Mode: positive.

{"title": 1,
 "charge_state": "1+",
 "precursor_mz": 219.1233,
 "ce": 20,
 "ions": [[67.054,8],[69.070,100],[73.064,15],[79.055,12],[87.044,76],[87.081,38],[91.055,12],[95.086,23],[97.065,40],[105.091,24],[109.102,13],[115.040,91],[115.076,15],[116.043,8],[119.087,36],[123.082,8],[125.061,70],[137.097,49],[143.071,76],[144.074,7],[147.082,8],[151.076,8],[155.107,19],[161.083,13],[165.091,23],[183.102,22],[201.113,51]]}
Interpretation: Ion C10H19O5+, likely [M+H]+ of C10H18O5; structure open. Estimated probability 0.98. Eluted at 2.7 min.

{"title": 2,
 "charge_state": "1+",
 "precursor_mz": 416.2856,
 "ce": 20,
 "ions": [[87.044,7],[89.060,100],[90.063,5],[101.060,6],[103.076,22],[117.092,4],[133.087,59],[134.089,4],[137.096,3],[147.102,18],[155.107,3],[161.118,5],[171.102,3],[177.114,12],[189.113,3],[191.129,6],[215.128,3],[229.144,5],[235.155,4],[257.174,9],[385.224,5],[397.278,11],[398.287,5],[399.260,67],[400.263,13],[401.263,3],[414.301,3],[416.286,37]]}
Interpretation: Peaks explained: 399.260 C18H39O9+, 89.060 C4H9O2+. Ion C18H42NO9+, likely [M+NH4]+ of C18H38O9; structure open. Estimated probability 0.92. Eluted at 2.3 min.
Structure candidates for C18H38O9 [M+NH4]+, most likely first: COCCOCCOCCOCCOCCOCCOCCOCCOC: 0.21; COCCOCCOCCOCCOCCOCCOCCOCCCO: 0.09; none of these: 0.70

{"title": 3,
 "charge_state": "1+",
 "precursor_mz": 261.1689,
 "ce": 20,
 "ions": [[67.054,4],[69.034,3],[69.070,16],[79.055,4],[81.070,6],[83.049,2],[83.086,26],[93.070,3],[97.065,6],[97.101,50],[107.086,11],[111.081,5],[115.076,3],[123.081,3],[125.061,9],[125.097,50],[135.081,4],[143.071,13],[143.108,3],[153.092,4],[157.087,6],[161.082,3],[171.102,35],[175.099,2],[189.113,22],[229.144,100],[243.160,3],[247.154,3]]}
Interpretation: Fragments: 229.144 C12H21O4+, 189.113 C9H17O4+, 171.102 C9H15O3+, 125.097 C8H13O+, 97.101 C7H13+, 83.086 C6H11+. Ion C13H25O5+, likely [M+H]+ of C13H24O5; structure open. Estimated probability 0.90. Eluted at 2.4 min.
Structure candidates for C13H24O5 [M+H]+, most likely first: 9-(4-hydroxybutoxy)-9-oxononanoic acid, O=C(O)CCCCCCCC(=O)OCCCCO: 0.19; COCCCOC(=O)CCCCCCCC(=O)O (in silico): 0.11; 9-(3-hydroxybutoxy)-9-oxononanoic acid, CC(O)CCOC(=O)CCCCCCCC(=O)O: 0.04; none of these: 0.66

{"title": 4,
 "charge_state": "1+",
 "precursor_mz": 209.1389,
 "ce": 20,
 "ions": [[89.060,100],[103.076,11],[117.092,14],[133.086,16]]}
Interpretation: Fragment formulas: 133.086 C6H13O3+, 117.092 C6H13O2+, 89.060 C4H9O2+. Ion formula C9H21O5+; adduct and structure open. Estimated probability 0.99. Eluted at 2.6 min.
Structure candidates for C9H20O5 [M+H]+, most likely first: COCCOCCOCCOCCO: 0.11; none of these: 0.89

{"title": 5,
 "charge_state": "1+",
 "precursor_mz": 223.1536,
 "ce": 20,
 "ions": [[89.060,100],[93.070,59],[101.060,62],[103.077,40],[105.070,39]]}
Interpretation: Main product ions: 105.070 C8H9+, 103.077 C5H11O2+, 101.060 C5H9O2+, 93.070 C7H9+, 89.060 C4H9O2+. Ion C10H23O5+, likely [M+H]+ of C10H22O5; structure open. Estimated probability 0.99. Eluted at 2.4 min.
Structure candidates for C10H22O5 [M+H]+, most likely first: Tetraglyme, COCCOCCOCCOCCOC: 0.30; 1,2,3,4,5-pentamethoxypentane, COCC(OC)C(OC)C(COC)OC: 0.04; none of these: 0.66

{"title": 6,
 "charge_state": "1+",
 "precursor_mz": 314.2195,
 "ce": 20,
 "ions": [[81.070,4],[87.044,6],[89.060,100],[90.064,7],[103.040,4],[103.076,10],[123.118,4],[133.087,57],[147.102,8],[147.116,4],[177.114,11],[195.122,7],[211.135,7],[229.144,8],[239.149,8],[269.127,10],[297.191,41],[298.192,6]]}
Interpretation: Main product ions: 297.191 C13H29O7+, 239.149 C10H23O6+, 147.102 C7H15O3+, 133.087 C6H13O3+, 103.076 C5H11O2+, 89.060 C4H9O2+. Ion C13H32NO7+, likely [M+NH4]+ of C13H28O7; structure open. Estimated probability 0.98. Eluted at 2.5 min.
Structure candidates for C13H28O7 [M+NH4]+, most likely first: OCCCOCCOCCOCCOCCOCCO: 0.30; hexaethylene glycol monomethyl ether, COCCOCCOCCOCCOCCOCCO: 0.30; CC(O)COCCOCCOCCOCCOCCO: 0.06; none of these: 0.34

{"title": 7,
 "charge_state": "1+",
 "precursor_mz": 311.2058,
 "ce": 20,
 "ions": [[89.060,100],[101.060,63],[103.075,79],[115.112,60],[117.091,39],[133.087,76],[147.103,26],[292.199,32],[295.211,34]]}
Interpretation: Peaks explained: 133.087 C6H13O3+, 117.091 C6H13O2+, 115.112 C7H15O+, 103.075 C5H11O2+, 101.060 C5H9O2+, 89.060 C4H9O2+. Ion C14H31O7+, likely [M+H]+ of C14H30O7; structure open. Likely class: Organooxygen compounds. Estimated probability 0.96. Eluted at 2.4 min.
Structure candidates for C14H30O7 [M+H]+, most likely first: COCCOCCOCCOCCOCCOCCOC: 0.24; COCCOCCOCCCOCCOCCOCCO (in silico): 0.05; COCCOCCOCCOCCCOCCOCCO: 0.04; CCOCCOCCOCCOCCOCCOCCO: 0.03; none of these: 0.64

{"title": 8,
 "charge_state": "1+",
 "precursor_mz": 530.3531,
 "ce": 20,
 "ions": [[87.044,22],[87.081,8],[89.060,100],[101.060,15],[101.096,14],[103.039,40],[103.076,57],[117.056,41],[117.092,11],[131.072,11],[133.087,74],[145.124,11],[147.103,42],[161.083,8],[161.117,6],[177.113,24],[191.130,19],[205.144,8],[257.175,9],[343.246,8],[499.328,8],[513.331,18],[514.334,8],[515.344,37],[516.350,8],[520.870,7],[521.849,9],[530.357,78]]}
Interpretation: Assigned ions: 147.103 C7H15O3+, 133.087 C6H13O3+, 103.076 C5H11O2+, 89.060 C4H9O2+. Ion C24H52NO11+, likely [M+NH4]+ of C24H48O11; structure open. Estimated probability 0.97. Eluted at 2.4 min.
Structure candidates for C24H48O11 [M+NH4]+, most likely first: CCCCOCCOCCOCCOCCOCCOCCOCCOCCOCCC(=O)OC: 0.16; COCCOCCOCCOCCOCCOCCOCCOCCOCCC(=O)OC(C)(C)C: 0.07; none of these: 0.77

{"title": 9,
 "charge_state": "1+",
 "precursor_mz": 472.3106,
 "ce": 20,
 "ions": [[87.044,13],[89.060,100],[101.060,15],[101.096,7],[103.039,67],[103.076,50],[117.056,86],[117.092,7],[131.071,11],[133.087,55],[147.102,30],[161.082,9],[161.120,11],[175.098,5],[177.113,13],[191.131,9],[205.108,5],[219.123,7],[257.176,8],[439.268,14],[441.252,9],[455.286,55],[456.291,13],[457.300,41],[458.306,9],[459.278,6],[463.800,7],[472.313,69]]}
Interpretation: Assigned ions: 455.286 C21H43O10+, 117.056 C5H9O3+, 103.039 C4H7O3+, 89.060 C4H9O2+. Ion C21H46NO10+, likely [M+NH4]+ of C21H42O10; structure open. Likely class: Carboxylic acids and derivatives. Estimated probability 0.98. Eluted at 2.5 min.
Structure candidates for C21H42O10 [M+NH4]+, most likely first: CCCCOCCOCCOCCOCCOCCOCCOCCOCC(=O)OC: 0.47; CC(C)(C)OC(=O)CCOCCOCCOCCOCCOCCOCCOCCO: 0.04; none of these: 0.49

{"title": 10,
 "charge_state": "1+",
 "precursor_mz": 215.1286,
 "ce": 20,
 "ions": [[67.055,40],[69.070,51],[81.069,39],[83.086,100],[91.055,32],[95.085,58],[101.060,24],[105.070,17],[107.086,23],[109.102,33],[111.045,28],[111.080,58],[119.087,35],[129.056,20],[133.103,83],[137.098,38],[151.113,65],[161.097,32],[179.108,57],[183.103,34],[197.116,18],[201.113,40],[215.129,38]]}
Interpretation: Fragment formulas: 151.113 C10H15O+, 133.103 C10H13+, 111.080 C7H11O+, 83.086 C6H11+. Ion formula C11H19O4+; adduct and structure open. Estimated probability 1.00. Eluted at 2.4 min.

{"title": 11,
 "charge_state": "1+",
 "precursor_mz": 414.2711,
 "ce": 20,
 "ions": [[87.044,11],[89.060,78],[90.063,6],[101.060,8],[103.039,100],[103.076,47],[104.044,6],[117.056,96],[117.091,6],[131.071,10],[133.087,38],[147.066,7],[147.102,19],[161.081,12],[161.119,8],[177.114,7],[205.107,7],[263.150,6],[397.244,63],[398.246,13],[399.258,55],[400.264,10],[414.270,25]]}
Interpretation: Fragment formulas: 117.056 C5H9O3+, 103.039 C4H7O3+. Ion C18H40NO9+, likely [M+NH4]+ of C18H36O9; structure open. Estimated probability 0.99. Eluted at 2.5 min.
Structure candidates for C18H36O9 [M+NH4]+, most likely first: COC(=O)COCCOCCOCCOCCOCCOCCOC(C)C: 0.38; CC(C)(C)OC(=O)COCCOCCOCCOCCOCCOCCO: 0.06; none of these: 0.56

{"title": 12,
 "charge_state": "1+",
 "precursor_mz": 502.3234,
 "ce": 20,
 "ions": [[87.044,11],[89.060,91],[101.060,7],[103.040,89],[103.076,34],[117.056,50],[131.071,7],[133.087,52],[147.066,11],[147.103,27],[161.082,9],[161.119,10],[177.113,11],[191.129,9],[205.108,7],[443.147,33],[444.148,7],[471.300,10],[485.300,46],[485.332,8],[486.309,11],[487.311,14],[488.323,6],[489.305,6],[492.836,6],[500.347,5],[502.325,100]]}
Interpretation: Fragments: 103.040 C4H7O3+, 89.060 C4H9O2+. Ion C22H48NO11+, likely [M+NH4]+ of C22H44O11; structure open. Estimated probability 0.98. Eluted at 2.5 min.
Structure candidates for C22H44O11 [M+NH4]+, most likely first: COC(=O)COCCOCCOCCOCCOCCOCCOCCOCCOC(C)C: 0.27; CC(C)(C)OC(=O)COCCOCCOCCOCCOCCOCCOCCOCCO: 0.11; COCCOCCOCCOCCOCCOCCOCCOCCOCC(=O)OC(C)C (in silico): 0.06; none of these: 0.56

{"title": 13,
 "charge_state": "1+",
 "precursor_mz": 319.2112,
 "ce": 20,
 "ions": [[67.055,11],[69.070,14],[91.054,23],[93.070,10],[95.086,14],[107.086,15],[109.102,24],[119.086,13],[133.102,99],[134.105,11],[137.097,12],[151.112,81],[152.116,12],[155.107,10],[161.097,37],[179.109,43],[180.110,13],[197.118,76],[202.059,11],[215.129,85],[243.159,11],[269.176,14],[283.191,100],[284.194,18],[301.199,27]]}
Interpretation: Main product ions: 283.191 C16H27O4+, 215.129 C11H19O4+, 133.102 C10H13+. Ion C16H31O6+, likely [M+H]+ of C16H30O6; structure open. Estimated probability 0.96. Eluted at 2.7 min.

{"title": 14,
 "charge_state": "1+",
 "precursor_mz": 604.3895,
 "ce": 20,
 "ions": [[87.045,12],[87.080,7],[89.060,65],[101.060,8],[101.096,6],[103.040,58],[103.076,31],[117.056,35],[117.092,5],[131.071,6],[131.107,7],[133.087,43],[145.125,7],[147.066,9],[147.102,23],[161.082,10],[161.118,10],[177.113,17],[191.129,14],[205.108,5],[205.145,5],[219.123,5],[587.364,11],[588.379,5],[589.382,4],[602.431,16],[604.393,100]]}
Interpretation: Peaks explained: 133.087 C6H13O3+, 103.040 C4H7O3+, 89.060 C4H9O2+. Ion C27H58NO13+, likely [M+NH4]+ of C27H54O13; structure open. Estimated probability 0.93. Eluted at 2.5 min.
Structure candidates for C27H54O13 [M+NH4]+, most likely first: COCCOCCOCCOCCOCCOCCOCCOCCOCCOCCOCC(=O)OC(C)(C)C: 0.10; none of these: 0.90

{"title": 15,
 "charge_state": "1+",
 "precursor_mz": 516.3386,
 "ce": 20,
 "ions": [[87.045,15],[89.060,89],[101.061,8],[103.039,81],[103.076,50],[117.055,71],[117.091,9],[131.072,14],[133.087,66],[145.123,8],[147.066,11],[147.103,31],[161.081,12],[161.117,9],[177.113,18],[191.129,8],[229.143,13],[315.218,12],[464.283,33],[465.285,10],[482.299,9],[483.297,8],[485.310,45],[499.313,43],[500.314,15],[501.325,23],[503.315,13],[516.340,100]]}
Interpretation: Fragments: 103.039 C4H7O3+, 89.060 C4H9O2+. Ion formula C23H50NO11+; adduct and structure open. Estimated probability 0.96. Eluted at 2.5 min.

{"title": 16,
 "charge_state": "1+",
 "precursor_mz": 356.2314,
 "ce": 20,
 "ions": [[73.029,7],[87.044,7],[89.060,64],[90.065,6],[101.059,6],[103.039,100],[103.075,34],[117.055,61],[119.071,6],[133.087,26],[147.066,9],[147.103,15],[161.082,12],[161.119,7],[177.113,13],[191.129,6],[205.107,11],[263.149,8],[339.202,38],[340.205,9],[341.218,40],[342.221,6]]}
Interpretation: Assigned ions: 339.202 C15H31O8+, 117.055 C5H9O3+, 103.039 C4H7O3+, 89.060 C4H9O2+. Ion C15H34NO8+, likely [M+NH4]+ of C15H30O8; structure open. Estimated probability 0.99. Eluted at 2.7 min.

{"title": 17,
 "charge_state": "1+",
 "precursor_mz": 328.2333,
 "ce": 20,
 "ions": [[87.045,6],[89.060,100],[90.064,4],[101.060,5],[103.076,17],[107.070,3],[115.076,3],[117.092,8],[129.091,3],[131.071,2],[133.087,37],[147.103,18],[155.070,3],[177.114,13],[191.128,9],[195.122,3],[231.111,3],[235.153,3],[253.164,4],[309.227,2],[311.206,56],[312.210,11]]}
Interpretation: Ion C14H34NO7+, likely [M+NH4]+ of C14H30O7; structure open. Estimated probability 0.98. Eluted at 2.3 min.
Structure candidates for C14H30O7 [M+NH4]+, most likely first: OCCCOCCOCCOCCOCCOCCCO: 0.10; OCCCOCCCOCCOCCOCCOCCO (in silico): 0.05; CC(O)COC(C)COCCOCCOCCOCCO (in silico): 0.04; none of these: 0.81

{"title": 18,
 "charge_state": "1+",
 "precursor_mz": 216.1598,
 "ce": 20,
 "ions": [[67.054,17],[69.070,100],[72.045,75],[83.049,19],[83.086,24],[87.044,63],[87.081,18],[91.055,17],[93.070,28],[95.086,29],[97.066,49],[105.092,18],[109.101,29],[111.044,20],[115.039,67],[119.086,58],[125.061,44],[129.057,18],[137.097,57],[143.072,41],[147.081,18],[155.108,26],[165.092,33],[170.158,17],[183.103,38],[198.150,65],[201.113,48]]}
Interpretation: Fragments: 115.039 C5H7O3+, 72.045 C3H6NO+, 69.070 C5H9+. Ion C11H22NO3+, likely [M+H]+ of C11H21NO3; structure open. Estimated probability 0.97. Eluted at 2.7 min.
Structure candidates for C11H21NO3 [M+H]+, most likely first: CN(C)C(=O)CCCCCCCC(=O)O (in silico): 0.16; none of these: 0.84

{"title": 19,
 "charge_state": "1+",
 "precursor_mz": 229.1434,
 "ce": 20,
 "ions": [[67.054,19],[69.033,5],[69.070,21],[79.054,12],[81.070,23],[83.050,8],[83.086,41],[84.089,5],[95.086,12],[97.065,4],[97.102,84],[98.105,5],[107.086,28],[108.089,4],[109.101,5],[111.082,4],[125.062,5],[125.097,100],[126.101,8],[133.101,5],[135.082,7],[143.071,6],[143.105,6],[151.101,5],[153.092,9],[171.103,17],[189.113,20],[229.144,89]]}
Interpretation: Peaks explained: 125.097 C8H13O+, 107.086 C8H11+, 97.102 C7H13+, 83.086 C6H11+. Ion formula C12H21O4+; adduct and structure open. Estimated probability 0.99. Eluted at 2.4 min.

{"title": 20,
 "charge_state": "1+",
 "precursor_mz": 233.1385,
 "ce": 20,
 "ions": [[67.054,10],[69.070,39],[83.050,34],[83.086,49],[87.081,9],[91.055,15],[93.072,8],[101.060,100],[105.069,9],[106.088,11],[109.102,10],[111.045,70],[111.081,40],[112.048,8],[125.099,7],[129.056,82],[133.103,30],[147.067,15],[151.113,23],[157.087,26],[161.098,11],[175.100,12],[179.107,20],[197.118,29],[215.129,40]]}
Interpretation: Peaks explained: 129.056 C6H9O3+, 101.060 C5H9O2+. Ion C11H21O5+, likely [M+H]+ of C11H20O5; structure open. Estimated probability 0.94. Eluted at 2.5 min.
Structure candidates for C11H20O5 [M+H]+, most likely first: neopentyl glycol adipate, CC(C)(CO)COC(=O)CCCCC(=O)O: 0.11; none of these: 0.89

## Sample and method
Species: Homo sapiens
Instrument: Bruker Impact II QqTOF
Preparation in this study: Serum extracted with methanol and methyl tert-butyl ether, polar phase reconstituted in acetonitrile/water; HILIC (SeQuant ZIC-pHILIC) LC-MS/MS on Bruker Impact II QqTOF, data-dependent acquisition, positive mode.
Clinical group: compensated NAFLD-related cirrhosis
Material: serum
Method: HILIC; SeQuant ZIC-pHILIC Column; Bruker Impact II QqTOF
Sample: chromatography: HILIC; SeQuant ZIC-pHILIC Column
Dataset: Cirrhosis-related metabolomics study
Repository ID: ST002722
